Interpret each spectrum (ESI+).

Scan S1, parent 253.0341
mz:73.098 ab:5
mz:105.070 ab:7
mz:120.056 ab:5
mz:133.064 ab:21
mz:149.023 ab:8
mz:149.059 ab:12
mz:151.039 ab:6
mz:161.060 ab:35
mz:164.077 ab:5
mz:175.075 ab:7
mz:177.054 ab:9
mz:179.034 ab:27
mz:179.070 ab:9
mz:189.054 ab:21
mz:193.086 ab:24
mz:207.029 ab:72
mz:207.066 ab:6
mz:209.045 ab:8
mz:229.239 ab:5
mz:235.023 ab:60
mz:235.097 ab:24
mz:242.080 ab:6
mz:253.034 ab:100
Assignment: Ion formula C11H9O7+; adduct and structure open. (p = 1.00). Retention time: 7.4 min.
Peak formulas, by exact mass: 253.034 precursor; 235.023 C11H7O6+ loss of H2O; 209.045 C10H9O5+ loss of CO2; 207.029 C10H7O5+ loss of CH2O2; 179.034 C9H7O4+ loss of C2H2O3; 151.039 C8H7O3+ loss of C3H2O4; 149.023 C8H5O3+ loss of C3H4O4

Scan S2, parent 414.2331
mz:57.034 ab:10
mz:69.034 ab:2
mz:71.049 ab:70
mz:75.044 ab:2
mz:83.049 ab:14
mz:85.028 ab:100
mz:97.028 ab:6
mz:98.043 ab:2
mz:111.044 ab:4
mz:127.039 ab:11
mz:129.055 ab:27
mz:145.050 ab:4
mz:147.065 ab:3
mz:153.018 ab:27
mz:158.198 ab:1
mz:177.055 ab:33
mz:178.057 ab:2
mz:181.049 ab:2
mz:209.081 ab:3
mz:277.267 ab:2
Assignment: C17H36NO10+; most likely C17H32O10 as [M+NH4]+. No structure assigned. Class: Fatty Acyls. (p = 0.96). Retention time: 7.4 min.
Peak formulas, by exact mass: 177.055 C10H9O3+; 153.018 C7H5O4+; 129.055 C6H9O3+; 127.039 C6H7O3+; 97.028 C5H5O2+; 85.028 C4H5O2+; 83.049 C5H7O+; 71.049 C4H7O+; 57.034 C3H5O+

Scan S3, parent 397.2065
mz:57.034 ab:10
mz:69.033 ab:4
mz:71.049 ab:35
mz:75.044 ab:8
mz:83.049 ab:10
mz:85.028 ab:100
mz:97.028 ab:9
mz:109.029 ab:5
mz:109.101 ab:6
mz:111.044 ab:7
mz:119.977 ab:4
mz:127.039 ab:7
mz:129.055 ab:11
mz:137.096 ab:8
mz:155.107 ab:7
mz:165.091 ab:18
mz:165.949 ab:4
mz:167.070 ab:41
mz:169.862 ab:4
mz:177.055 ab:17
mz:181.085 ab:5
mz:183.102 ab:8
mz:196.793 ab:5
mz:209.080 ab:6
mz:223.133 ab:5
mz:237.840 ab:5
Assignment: C17H33O10+; most likely C17H32O10 as [M+H]+. No structure assigned. Class: Fatty Acyls. (p = 0.91). Retention time: 7.5 min.
Peak formulas, by exact mass: 209.080 C11H13O4+ loss of C6H20O6; 183.102 C10H15O3+; 181.085 C10H13O3+; 177.055 C10H9O3+; 167.070 C9H11O3+; 165.091 C10H13O2+; 155.107 C9H15O2+; 137.096 C9H13O+; 129.055 C6H9O3+; 127.039 C6H7O3+; 111.044 C6H7O2+; 109.101 C8H13+; 109.029 C6H5O2+; 97.028 C5H5O2+; 85.028 C4H5O2+; 83.049 C5H7O+; 75.044 C3H7O2+; 71.049 C4H7O+; 57.034 C3H5O+
Chance of each structure for C17H32O10 [M+H]+: CCC(C)COC1OC(COC2OC(C)C(O)C(O)C2O)C(O)C(O)C1O: 0.10; CCCC(C)OC1OC(COC2OC(C)C(O)C(O)C2O)C(O)C(O)C1O: 0.05; not listed: 0.85

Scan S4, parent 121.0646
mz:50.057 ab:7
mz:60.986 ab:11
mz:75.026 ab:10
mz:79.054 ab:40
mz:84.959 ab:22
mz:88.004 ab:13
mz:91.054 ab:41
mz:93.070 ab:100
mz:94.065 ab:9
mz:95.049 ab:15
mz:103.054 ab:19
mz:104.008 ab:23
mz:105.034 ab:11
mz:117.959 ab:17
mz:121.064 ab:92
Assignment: Ion formula C8H9O+; adduct and structure open. Possibly formed in the source. (p = 0.95). Retention time: 7.5 min.
Peak formulas, by exact mass: 121.064 precursor; 105.034 C7H5O+ loss of CH4; 103.054 C8H7+ loss of H2O; 95.049 C6H7O+ loss of C2H2; 93.070 C7H9+ loss of CO; 91.054 C7H7+ loss of CH2O; 79.054 C6H7+ loss of C2H2O

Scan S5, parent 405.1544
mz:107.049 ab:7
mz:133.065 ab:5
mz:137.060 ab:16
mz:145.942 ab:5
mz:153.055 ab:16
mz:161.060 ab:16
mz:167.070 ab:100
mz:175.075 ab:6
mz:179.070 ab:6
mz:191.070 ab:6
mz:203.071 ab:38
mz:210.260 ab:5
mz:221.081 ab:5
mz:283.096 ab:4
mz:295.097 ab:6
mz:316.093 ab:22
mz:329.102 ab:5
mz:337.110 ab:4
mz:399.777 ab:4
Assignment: Ion formula C21H25O8+; adduct and structure open. (p = 1.00). Retention time: 7.5 min.
Peak formulas, by exact mass: 329.102 C18H17O6+ loss of C3H8O2; 316.093 C17H16O6+•; 295.097 C18H15O4+ loss of C3H10O4; 283.096 C17H15O4+ loss of C4H10O4; 221.081 C12H13O4+ loss of C9H12O4; 203.071 C12H11O3+; 191.070 C11H11O3+; 179.070 C10H11O3+; 175.075 C11H11O2+; 167.070 C9H11O3+; 161.060 C10H9O2+; 153.055 C8H9O3+; 137.060 C8H9O2+; 133.065 C9H9O+; 107.049 C7H7O+

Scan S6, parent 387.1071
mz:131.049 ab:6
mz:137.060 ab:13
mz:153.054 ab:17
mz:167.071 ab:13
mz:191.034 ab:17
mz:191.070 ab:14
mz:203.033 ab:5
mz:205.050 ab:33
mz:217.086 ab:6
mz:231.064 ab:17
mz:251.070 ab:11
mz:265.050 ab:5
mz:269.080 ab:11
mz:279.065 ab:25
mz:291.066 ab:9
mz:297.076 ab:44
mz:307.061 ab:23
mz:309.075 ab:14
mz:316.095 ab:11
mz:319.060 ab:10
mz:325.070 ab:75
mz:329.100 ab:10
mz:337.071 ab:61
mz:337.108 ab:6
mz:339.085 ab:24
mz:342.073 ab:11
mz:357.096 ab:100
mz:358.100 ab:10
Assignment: C20H19O8+; most likely C20H18O8 as [M+H]+. No structure assigned. (p = 0.96). Retention time: 7.6 min.
Peak formulas, by exact mass: 357.096 C19H17O7+ loss of CH2O; 342.073 C18H14O7+•; 339.085 C19H15O6+ loss of CH4O2; 337.071 C19H13O6+ loss of CH6O2; 329.100 C18H17O6+ loss of C2H2O2; 325.070 C18H13O6+ loss of C2H6O2; 319.060 C19H11O5+ loss of CH8O3; 316.095 C17H16O6+•; 309.075 C18H13O5+ loss of C2H6O3; 307.061 C18H11O5+ loss of C2H8O3; 297.076 C17H13O5+ loss of C3H6O3; 291.066 C18H11O4+ loss of C2H8O4; 279.065 C17H11O4+ loss of C3H8O4; 269.080 C16H13O4+ loss of C4H6O4; 265.050 C16H9O4+ loss of C4H10O4; 251.070 C16H11O3+ loss of C4H8O5; 231.064 C13H11O4+ loss of C7H8O4; 217.086 C13H13O3+ loss of C7H6O5; 205.050 C11H9O4+ loss of C9H10O4; 203.033 C11H7O4+ loss of C9H12O4; 191.070 C11H11O3+ loss of C9H8O5; 191.034 C10H7O4+ loss of C10H12O4; 167.071 C9H11O3+; 153.054 C8H9O3+; 137.060 C8H9O2+; 131.049 C9H7O+

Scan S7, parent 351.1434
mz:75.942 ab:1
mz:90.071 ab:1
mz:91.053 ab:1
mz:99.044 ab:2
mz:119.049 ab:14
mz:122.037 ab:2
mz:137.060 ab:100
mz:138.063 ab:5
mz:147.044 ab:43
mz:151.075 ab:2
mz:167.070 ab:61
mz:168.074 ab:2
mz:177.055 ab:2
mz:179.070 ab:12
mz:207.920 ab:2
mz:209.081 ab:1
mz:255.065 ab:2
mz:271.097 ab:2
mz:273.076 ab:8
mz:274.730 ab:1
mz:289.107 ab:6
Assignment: C18H23O7+; most likely C18H22O7 as [M+H]+. No structure assigned. (p = 0.97). Retention time: 7.6 min.
Peak formulas, by exact mass: 289.107 C16H17O5+ loss of C2H6O2; 273.076 C15H13O5+ loss of C3H10O2; 179.070 C10H11O3+ loss of C8H12O4; 167.070 C9H11O3+ loss of C9H12O4; 147.044 C9H7O2+; 137.060 C8H9O2+; 119.049 C8H7O+
Chance of each structure for C18H22O7 [M+H]+: syringylglycerol beta-guaiacyl ether, COc1ccccc1OC(CO)C(O)c1cc(OC)c(O)c(OC)c1: 0.17; COc1cc(C(CO)C(O)c2cc(OC)c(O)c(OC)c2)ccc1O: 0.08; Guaiacylglycerol B syringyl ether, COc1cc(C(O)C(CO)Oc2c(OC)cccc2OC)ccc1O: 0.06; not listed: 0.69

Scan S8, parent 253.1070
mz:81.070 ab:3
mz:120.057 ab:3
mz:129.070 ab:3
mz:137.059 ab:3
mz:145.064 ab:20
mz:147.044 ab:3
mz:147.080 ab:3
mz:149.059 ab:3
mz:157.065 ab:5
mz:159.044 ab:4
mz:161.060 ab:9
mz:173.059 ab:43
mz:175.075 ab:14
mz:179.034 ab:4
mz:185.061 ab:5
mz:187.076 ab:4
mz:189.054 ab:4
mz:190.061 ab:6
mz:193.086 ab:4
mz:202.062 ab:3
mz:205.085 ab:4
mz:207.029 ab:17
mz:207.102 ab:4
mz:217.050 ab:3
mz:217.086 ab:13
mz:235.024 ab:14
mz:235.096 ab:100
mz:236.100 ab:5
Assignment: C13H17O5+; most likely C13H16O5 as [M+H]+. No structure assigned. (p = 0.97). Retention time: 7.6 min.
Peak formulas, by exact mass: 235.096 C13H15O4+ loss of H2O; 217.086 C13H13O3+ loss of 2 H2O; 207.102 C12H15O3+ loss of CH2O2; 193.086 C11H13O3+ loss of C2H4O2; 187.076 C12H11O2+ loss of CH6O3; 175.075 C11H11O2+ loss of C2H6O3; 173.059 C11H9O2+ loss of C2H8O3; 161.060 C10H9O2+ loss of C3H8O3; 157.065 C11H9O+ loss of C2H8O4; 145.064 C10H9O+ loss of C3H8O4

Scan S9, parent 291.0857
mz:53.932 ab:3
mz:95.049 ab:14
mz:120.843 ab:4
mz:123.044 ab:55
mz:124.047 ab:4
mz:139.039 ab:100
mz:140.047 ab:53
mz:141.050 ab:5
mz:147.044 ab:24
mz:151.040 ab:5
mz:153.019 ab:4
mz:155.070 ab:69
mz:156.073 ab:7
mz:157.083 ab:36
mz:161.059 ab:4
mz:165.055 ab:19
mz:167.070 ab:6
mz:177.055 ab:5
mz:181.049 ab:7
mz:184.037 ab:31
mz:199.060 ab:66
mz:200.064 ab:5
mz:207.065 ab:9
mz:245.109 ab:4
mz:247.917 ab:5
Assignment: C15H15O6+; most likely C15H14O6 as [M+H]+. No structure assigned. (p = 0.94). Retention time: 7.7 min.
Peak formulas, by exact mass: 207.065 C11H11O4+ loss of C4H4O2; 199.060 C9H11O5+ loss of C6H4O; 181.049 C9H9O4+ loss of C6H6O2; 177.055 C10H9O3+ loss of C5H6O3; 167.070 C9H11O3+ loss of C6H4O3; 165.055 C9H9O3+ loss of C6H6O3; 161.059 C10H9O2+ loss of C5H6O4; 155.070 C8H11O3+ loss of C7H4O3; 151.040 C8H7O3+ loss of C7H8O3; 147.044 C9H7O2+ loss of C6H8O4; 140.047 C7H8O3+•; 139.039 C7H7O3+ loss of C8H8O3; 123.044 C7H7O2+ loss of C8H8O4; 95.049 C6H7O+ loss of C9H8O5
Chance of each structure for C15H14O6 [M+H]+: epicatechin, Oc1cc(O)c2c(c1)OC(c1ccc(O)c(O)c1)C(O)C2: 0.36; not listed: 0.64

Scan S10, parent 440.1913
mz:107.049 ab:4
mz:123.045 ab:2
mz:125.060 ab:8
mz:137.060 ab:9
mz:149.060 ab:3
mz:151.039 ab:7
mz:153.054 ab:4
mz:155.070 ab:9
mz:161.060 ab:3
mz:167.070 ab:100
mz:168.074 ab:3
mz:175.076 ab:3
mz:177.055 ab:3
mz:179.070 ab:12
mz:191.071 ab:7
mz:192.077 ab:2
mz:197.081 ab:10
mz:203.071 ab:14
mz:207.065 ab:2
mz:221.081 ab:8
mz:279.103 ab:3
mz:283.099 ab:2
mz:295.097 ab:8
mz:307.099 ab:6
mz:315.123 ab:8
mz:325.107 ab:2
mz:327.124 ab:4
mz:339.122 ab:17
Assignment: C21H30NO9+; most likely C21H26O9 as [M+NH4]+. No structure assigned. (p = 0.98). Retention time: 7.7 min.
Peak formulas, by exact mass: 339.122 C20H19O5+ loss of CH11NO4; 315.123 C18H19O5+ loss of C3H11NO4; 295.097 C18H15O4+ loss of C3H15NO5; 221.081 C12H13O4+; 203.071 C12H11O3+; 197.081 C10H13O4+; 191.071 C11H11O3+; 179.070 C10H11O3+; 167.070 C9H11O3+; 155.070 C8H11O3+; 151.039 C8H7O3+; 137.060 C8H9O2+; 125.060 C7H9O2+

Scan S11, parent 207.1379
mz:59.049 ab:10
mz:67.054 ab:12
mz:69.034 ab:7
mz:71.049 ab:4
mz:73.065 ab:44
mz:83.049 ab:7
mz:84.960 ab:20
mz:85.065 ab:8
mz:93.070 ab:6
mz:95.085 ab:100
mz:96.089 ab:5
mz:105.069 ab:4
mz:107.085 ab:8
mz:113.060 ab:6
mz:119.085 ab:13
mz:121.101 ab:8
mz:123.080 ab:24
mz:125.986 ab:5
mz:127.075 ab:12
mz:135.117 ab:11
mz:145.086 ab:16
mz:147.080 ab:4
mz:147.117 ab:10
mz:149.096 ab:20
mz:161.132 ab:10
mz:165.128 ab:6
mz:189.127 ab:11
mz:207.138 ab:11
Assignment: Ion formula C13H19O2+; adduct and structure open. (p = 1.00). Retention time: 7.7 min.
Peak formulas, by exact mass: 207.138 precursor; 189.127 C13H17O+ loss of H2O; 165.128 C11H17O+ loss of C2H2O; 161.132 C12H17+ loss of CH2O2; 149.096 C10H13O+ loss of C3H6O; 147.117 C11H15+ loss of C2H4O2; 135.117 C10H15+ loss of C3H4O2; 127.075 C7H11O2+ loss of C6H8; 123.080 C8H11O+ loss of C5H8O; 121.101 C9H13+ loss of C4H6O2; 119.085 C9H11+ loss of C4H8O2; 113.060 C6H9O2+ loss of C7H10; 107.085 C8H11+ loss of C5H8O2; 105.069 C8H9+ loss of C5H10O2; 95.085 C7H11+ loss of C6H8O2; 93.070 C7H9+ loss of C6H10O2; 85.065 C5H9O+ loss of C8H10O; 83.049 C5H7O+ loss of C8H12O; 73.065 C4H9O+ loss of C9H10O; 71.049 C4H7O+ loss of C9H12O; 69.034 C4H5O+ loss of C9H14O; 67.054 C5H7+ loss of C8H12O2; 59.049 C3H7O+ loss of C10H12O
Chance of each structure for C13H18O2 [M+H]+: 4-Oxo-b-ionone, CC(=O)C=CC1=C(C)C(=O)CCC1(C)C: 0.08; 3,5,5-trimethyl-4-[(E)-3-oxobut-1-enyl]cyclohex-2-en-1-one, CC(=O)C=CC1C(C)=CC(=O)CC1(C)C: 0.05; not listed: 0.87

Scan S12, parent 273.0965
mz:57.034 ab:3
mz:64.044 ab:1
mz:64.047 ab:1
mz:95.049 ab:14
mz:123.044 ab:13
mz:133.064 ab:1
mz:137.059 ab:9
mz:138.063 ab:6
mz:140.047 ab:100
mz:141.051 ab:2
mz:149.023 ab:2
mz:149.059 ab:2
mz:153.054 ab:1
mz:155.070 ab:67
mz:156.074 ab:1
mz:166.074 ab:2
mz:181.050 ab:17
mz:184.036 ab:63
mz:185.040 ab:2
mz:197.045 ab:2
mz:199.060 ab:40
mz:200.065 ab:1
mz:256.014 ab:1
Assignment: C12H17O7+; most likely C12H16O7 as [M+H]+. No structure assigned. Class: Benzene and substituted derivatives. (p = 1.00). Retention time: 7.7 min.
Peak formulas, by exact mass: 199.060 C9H11O5+ loss of C3H6O2; 184.036 C8H8O5+•; 181.050 C9H9O4+ loss of C3H8O3; 155.070 C8H11O3+ loss of C4H6O4; 140.047 C7H8O3+•; 137.059 C8H9O2+ loss of C4H8O5; 123.044 C7H7O2+ loss of C5H10O5; 95.049 C6H7O+ loss of C6H10O6
Chance of each structure for C12H16O7 [M+H]+: COc1cc(C(=O)O)cc(OC)c1OCC(O)CO (in silico): 0.13; 2,3-dihydroxypropyl 4-hydroxy-3,5-dimethoxybenzoate, COc1cc(C(=O)OCC(O)CO)cc(OC)c1O: 0.10; COc1cc(C(=O)OC(CO)CO)cc(OC)c1O: 0.10; COc1cc(C(=O)O)cc(OC)c1OC(CO)CO (in silico): 0.03; not listed: 0.64

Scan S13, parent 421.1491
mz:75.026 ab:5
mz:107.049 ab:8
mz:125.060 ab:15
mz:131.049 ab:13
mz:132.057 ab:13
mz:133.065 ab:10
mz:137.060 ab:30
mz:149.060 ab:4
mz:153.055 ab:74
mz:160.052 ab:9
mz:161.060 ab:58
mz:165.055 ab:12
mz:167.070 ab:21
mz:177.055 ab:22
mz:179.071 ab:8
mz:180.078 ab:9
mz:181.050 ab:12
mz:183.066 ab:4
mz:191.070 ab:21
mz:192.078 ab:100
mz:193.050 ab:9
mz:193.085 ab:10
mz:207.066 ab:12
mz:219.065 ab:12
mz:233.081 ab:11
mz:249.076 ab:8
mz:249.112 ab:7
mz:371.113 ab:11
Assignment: Ion formula C21H25O9+; adduct and structure open. (p = 0.98). Retention time: 7.7 min.
Peak formulas, by exact mass: 371.113 C20H19O7+ loss of CH6O2; 249.112 C14H17O4+ loss of C7H8O5; 249.076 C13H13O5+ loss of C8H12O4; 233.081 C13H13O4+ loss of C8H12O5; 219.065 C12H11O4+; 207.066 C11H11O4+; 193.085 C11H13O3+; 193.050 C10H9O4+; 192.078 C11H12O3+•; 191.070 C11H11O3+; 183.066 C9H11O4+; 181.050 C9H9O4+; 179.071 C10H11O3+; 177.055 C10H9O3+; 167.070 C9H11O3+; 165.055 C9H9O3+; 161.060 C10H9O2+; 153.055 C8H9O3+; 149.060 C9H9O2+; 137.060 C8H9O2+; 133.065 C9H9O+; 132.057 C9H8O+•; 131.049 C9H7O+; 125.060 C7H9O2+; 107.049 C7H7O+

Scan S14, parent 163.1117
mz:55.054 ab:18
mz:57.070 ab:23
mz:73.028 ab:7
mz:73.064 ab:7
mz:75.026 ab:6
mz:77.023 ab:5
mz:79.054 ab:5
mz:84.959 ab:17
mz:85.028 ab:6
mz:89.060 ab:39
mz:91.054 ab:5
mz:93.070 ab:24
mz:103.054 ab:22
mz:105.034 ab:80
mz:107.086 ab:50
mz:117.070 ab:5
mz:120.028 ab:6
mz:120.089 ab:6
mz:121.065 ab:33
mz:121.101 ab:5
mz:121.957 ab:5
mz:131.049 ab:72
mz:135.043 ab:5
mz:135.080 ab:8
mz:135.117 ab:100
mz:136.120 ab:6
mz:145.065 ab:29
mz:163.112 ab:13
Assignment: Ion formula C11H15O+; adduct and structure open. (p = 0.99). Retention time: 7.7 min.
Peak formulas, by exact mass: 163.112 precursor; 135.117 C10H15+ loss of CO; 135.080 C9H11O+ loss of C2H4; 121.101 C9H13+ loss of C2H2O; 121.065 C8H9O+ loss of C3H6; 117.070 C9H9+ loss of C2H6O; 107.086 C8H11+ loss of C3H4O; 105.034 C7H5O+ loss of C4H10; 103.054 C8H7+ loss of C3H8O; 93.070 C7H9+ loss of C4H6O; 91.054 C7H7+ loss of C4H8O; 79.054 C6H7+ loss of C5H8O; 73.064 C4H9O+ loss of C7H6; 57.070 C4H9+ loss of C7H6O; 55.054 C4H7+ loss of C7H8O

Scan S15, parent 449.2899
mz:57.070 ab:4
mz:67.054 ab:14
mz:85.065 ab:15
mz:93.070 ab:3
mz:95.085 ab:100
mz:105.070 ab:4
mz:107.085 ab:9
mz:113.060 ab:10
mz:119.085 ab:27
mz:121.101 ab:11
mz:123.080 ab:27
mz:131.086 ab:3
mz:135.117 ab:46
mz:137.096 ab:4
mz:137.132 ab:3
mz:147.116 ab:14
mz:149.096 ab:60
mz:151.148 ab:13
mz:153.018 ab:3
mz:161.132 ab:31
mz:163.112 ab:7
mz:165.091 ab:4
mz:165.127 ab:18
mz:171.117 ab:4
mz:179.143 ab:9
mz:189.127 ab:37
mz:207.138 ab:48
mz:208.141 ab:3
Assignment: Ion formula C26H41O6+; adduct and structure open. (p = 0.97). Retention time: 7.8 min.
Peak formulas, by exact mass: 207.138 C13H19O2+; 189.127 C13H17O+; 179.143 C12H19O+; 171.117 C13H15+; 165.127 C11H17O+; 165.091 C10H13O2+; 163.112 C11H15O+; 161.132 C12H17+; 151.148 C11H19+; 149.096 C10H13O+; 147.116 C11H15+; 135.117 C10H15+; 123.080 C8H11O+; 121.101 C9H13+; 119.085 C9H11+; 113.060 C6H9O2+; 107.085 C8H11+; 95.085 C7H11+; 85.065 C5H9O+; 67.054 C5H7+; 57.070 C4H9+

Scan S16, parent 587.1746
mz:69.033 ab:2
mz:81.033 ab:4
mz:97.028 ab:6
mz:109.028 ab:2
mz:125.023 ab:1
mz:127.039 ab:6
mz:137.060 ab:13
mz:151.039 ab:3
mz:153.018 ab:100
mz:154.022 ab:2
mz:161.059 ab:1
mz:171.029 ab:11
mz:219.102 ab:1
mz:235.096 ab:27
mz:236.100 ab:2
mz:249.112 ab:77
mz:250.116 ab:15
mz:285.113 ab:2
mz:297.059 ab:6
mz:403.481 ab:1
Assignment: Ion formula C29H31O13+; adduct and structure open. (p = 0.95). Retention time: 7.8 min.
Peak formulas, by exact mass: 297.059 C13H13O8+; 249.112 C14H17O4+; 235.096 C13H15O4+; 171.029 C7H7O5+; 153.018 C7H5O4+; 137.060 C8H9O2+; 127.039 C6H7O3+; 97.028 C5H5O2+

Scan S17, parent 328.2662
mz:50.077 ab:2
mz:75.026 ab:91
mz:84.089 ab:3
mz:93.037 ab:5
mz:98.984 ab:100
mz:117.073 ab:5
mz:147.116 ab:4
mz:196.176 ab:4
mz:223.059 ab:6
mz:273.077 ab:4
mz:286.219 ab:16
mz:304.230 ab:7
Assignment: No confident match or formula. Retention time: 7.8 min.

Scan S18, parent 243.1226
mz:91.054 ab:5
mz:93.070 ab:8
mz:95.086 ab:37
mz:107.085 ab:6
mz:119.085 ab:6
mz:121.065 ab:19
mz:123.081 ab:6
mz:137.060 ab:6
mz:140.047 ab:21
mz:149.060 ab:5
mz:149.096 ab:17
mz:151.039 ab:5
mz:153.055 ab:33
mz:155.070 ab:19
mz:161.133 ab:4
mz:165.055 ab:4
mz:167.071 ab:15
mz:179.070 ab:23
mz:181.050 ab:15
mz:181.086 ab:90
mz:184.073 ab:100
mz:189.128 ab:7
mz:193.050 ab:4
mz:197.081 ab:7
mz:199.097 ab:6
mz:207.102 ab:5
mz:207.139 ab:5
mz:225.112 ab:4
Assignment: Best formula C12H18O5 as [M+H]+; not identified further. Retention time: 7.8 min.
Peak formulas, by exact mass: 225.112 C12H17O4+ loss of H2O; 207.102 C12H15O3+ loss of 2 H2O; 199.097 C10H15O4+ loss of C2H4O; 197.081 C10H13O4+ loss of C2H6O; 184.073 C9H12O4+•; 181.086 C10H13O3+ loss of C2H6O2; 181.050 C9H9O4+ loss of C3H10O; 179.070 C10H11O3+ loss of C2H8O2; 167.071 C9H11O3+ loss of C3H8O2; 165.055 C9H9O3+ loss of C3H10O2; 155.070 C8H11O3+ loss of C4H8O2; 153.055 C8H9O3+ loss of C4H10O2; 149.096 C10H13O+ loss of C2H6O4; 149.060 C9H9O2+ loss of C3H10O3; 140.047 C7H8O3+•; 137.060 C8H9O2+ loss of C4H10O3; 123.081 C8H11O+ loss of C4H8O4; 121.065 C8H9O+ loss of C4H10O4; 119.085 C9H11+ loss of C3H8O5; 107.085 C8H11+ loss of C4H8O5; 95.086 C7H11+ loss of C5H8O5; 93.070 C7H9+ loss of C5H10O5; 91.054 C7H7+ loss of C5H12O5

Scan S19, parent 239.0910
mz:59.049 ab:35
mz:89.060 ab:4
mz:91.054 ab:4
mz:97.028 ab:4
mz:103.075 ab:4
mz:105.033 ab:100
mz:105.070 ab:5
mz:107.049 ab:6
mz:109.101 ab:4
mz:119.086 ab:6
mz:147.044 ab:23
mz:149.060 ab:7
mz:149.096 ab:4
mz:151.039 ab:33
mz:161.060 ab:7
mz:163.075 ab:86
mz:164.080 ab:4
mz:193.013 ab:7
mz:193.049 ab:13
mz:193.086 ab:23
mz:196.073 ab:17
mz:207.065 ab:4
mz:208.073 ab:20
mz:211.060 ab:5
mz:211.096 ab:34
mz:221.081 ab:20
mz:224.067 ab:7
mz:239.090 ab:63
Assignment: C12H15O5+; most likely C12H14O5 as [M+H]+. No structure assigned. (p = 0.72). Retention time: 7.8 min.
Peak formulas, by exact mass: 239.090 precursor; 221.081 C12H13O4+ loss of H2O; 211.096 C11H15O4+ loss of CO; 211.060 C10H11O5+ loss of C2H4; 208.073 C11H12O4+•; 207.065 C11H11O4+ loss of CH4O; 196.073 C10H12O4+•; 193.086 C11H13O3+ loss of CH2O2; 193.049 C10H9O4+ loss of C2H6O; 163.075 C10H11O2+ loss of C2H4O3; 161.060 C10H9O2+ loss of C2H6O3; 151.039 C8H7O3+ loss of C4H8O2; 149.060 C9H9O2+ loss of C3H6O3; 147.044 C9H7O2+ loss of C3H8O3; 119.086 C9H11+ loss of C3H4O5; 107.049 C7H7O+ loss of C5H8O4; 105.070 C8H9+ loss of C4H6O5; 105.033 C7H5O+ loss of C5H10O4; 103.075 C5H11O2+ loss of C7H4O3; 91.054 C7H7+ loss of C5H8O5; 89.060 C4H9O2+ loss of C8H6O3; 59.049 C3H7O+ loss of C9H8O4

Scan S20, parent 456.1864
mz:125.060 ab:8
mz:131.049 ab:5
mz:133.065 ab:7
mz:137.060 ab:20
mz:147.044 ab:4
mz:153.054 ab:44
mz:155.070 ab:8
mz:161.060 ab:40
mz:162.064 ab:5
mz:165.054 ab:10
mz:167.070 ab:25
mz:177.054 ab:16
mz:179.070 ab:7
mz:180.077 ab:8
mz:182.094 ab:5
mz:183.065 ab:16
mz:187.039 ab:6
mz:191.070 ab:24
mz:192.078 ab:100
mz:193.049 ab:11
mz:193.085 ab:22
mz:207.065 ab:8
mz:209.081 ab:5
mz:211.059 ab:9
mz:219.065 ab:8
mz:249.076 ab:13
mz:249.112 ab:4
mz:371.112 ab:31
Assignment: C21H30NO10+; most likely C21H26O10 as [M+NH4]+. No structure assigned. (p = 1.00). Retention time: 7.9 min.
Peak formulas, by exact mass: 371.112 C20H19O7+ loss of CH11NO3; 249.112 C14H17O4+; 249.076 C13H13O5+; 219.065 C12H11O4+; 211.059 C10H11O5+; 209.081 C11H13O4+; 207.065 C11H11O4+; 193.085 C11H13O3+; 193.049 C10H9O4+; 192.078 C11H12O3+•; 191.070 C11H11O3+; 187.039 C11H7O3+; 183.065 C9H11O4+; 179.070 C10H11O3+; 177.054 C10H9O3+; 167.070 C9H11O3+; 165.054 C9H9O3+; 161.060 C10H9O2+; 155.070 C8H11O3+; 153.054 C8H9O3+; 147.044 C9H7O2+; 137.060 C8H9O2+; 133.065 C9H9O+; 131.049 C9H7O+; 125.060 C7H9O2+

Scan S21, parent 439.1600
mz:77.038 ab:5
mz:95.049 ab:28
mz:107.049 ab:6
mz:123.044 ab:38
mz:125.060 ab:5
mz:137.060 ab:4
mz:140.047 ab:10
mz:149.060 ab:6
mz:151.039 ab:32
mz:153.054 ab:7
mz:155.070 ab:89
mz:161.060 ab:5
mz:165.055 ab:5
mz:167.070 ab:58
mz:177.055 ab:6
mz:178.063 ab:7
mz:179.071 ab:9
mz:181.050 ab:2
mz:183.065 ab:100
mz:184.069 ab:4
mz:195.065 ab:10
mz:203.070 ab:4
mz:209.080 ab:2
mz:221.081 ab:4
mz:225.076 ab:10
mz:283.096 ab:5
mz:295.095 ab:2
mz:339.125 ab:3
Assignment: C21H27O10+; most likely C21H26O10 as [M+H]+. No structure assigned. (p = 0.97). Retention time: 7.9 min.
Peak formulas, by exact mass: 225.076 C11H13O5+; 203.070 C12H11O3+; 195.065 C10H11O4+; 183.065 C9H11O4+; 179.071 C10H11O3+; 177.055 C10H9O3+; 167.070 C9H11O3+; 165.055 C9H9O3+; 161.060 C10H9O2+; 155.070 C8H11O3+; 153.054 C8H9O3+; 151.039 C8H7O3+; 149.060 C9H9O2+; 137.060 C8H9O2+; 125.060 C7H9O2+; 123.044 C7H7O2+; 107.049 C7H7O+; 95.049 C6H7O+; 77.038 C6H5+
Chance of each structure for C21H26O10 [M+H]+: COc1cc(C(O)C(CO)Oc2c(OC)cc(C(=O)CO)cc2OC)cc(OC)c1O (in silico): 0.19; not listed: 0.81

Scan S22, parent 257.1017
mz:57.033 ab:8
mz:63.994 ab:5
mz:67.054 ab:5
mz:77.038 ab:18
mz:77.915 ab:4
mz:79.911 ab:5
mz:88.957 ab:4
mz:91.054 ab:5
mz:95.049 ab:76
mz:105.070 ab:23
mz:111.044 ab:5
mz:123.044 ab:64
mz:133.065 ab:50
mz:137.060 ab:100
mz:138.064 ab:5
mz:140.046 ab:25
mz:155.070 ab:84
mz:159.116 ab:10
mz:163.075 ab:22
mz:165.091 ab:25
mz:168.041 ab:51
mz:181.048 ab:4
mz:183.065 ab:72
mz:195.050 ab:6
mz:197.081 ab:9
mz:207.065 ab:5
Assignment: C12H17O6+; most likely C12H16O6 as [M+H]+. No structure assigned. (p = 0.95). Retention time: 7.9 min.
Peak formulas, by exact mass: 207.065 C11H11O4+ loss of CH6O2; 197.081 C10H13O4+ loss of C2H4O2; 183.065 C9H11O4+ loss of C3H6O2; 168.041 C8H8O4+•; 165.091 C10H13O2+ loss of C2H4O4; 163.075 C10H11O2+ loss of C2H6O4; 155.070 C8H11O3+ loss of C4H6O3; 140.046 C7H8O3+•; 137.060 C8H9O2+ loss of C4H8O4; 133.065 C9H9O+ loss of C3H8O5; 123.044 C7H7O2+ loss of C5H10O4; 111.044 C6H7O2+ loss of C6H10O4; 105.070 C8H9+ loss of C4H8O6; 95.049 C6H7O+ loss of C6H10O5; 91.054 C7H7+ loss of C5H10O6; 77.038 C6H5+ loss of C6H12O6; 67.054 C5H7+ loss of C7H10O6; 57.033 C3H5O+
Chance of each structure for C12H16O6 [M+H]+: 4-(2,3-dihydroxypropoxy)-3,5-dimethoxybenzaldehyde, COc1cc(C=O)cc(OC)c1OCC(O)CO: 0.31; COc1cc(C=O)cc(OC)c1OC(CO)CO (in silico): 0.04; not listed: 0.65

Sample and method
Organisms in the study include: Aspergillaceae sp., Meruliaceae sp.
MS platform: Q Exactive Plus
This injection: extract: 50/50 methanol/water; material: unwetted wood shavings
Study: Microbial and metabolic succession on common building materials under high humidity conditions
